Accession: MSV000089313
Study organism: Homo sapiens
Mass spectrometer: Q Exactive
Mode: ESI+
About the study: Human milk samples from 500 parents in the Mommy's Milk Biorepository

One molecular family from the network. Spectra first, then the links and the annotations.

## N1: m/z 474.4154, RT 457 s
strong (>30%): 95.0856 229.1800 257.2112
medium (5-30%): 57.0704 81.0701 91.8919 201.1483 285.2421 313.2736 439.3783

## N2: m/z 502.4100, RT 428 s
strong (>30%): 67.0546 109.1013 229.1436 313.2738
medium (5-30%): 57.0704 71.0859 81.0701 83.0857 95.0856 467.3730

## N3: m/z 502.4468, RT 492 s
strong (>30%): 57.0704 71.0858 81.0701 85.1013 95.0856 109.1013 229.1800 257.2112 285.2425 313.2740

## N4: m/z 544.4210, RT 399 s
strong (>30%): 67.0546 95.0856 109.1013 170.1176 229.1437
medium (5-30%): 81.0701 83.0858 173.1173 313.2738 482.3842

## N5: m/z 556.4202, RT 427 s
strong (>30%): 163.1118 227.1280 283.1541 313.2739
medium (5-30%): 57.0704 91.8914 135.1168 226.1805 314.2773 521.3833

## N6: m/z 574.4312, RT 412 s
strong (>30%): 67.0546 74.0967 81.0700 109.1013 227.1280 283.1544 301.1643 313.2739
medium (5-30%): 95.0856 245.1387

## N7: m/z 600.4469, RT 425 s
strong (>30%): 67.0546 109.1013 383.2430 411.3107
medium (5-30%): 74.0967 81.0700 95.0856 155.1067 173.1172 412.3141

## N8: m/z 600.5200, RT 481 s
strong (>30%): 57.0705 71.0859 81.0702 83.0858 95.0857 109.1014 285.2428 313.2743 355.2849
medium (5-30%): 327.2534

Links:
N2 to N7: +98.0369, +C5H6O2
N2 to N8: +98.1100, +C7H14
N2 to N5: +54.0102, +C3H2O
N2 to N6: +72.0212, +C3H4O2
N2 to N4: +42.0110, +C2H2O
N3 to N8: +98.0732, +C6H10O
N1 to N3: +28.0314, +C2H4

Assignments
N2: Ion formula probably C28H56NO6+.
N7: Assigned ions: 411.3107 C24H43O5+, 109.1013 C8H13+. Composition C33H62NO8+; not identified further. Likely class: Glycerolipids. (p = 0.99)
N8: [M+NH4]+ of TG 32:0, C35H66O6 (rule-based lipid annotation). Only the total of carbons and double bonds is known.
N5: Composition C31H58NO7+; not identified further. (p = 0.99)
N6: Composition C31H60NO8+; not identified further.
N4: Composition C30H58NO7+; not identified further. (p = 1.00)
N3: diacylglycerol; DG 26:0; C29H56O5; [M+NH4]+.
N1: Fragments are those of a diacylglycerol. Mass fits DG 12:0_12:0, C27H52O5, as [M+NH4]+.
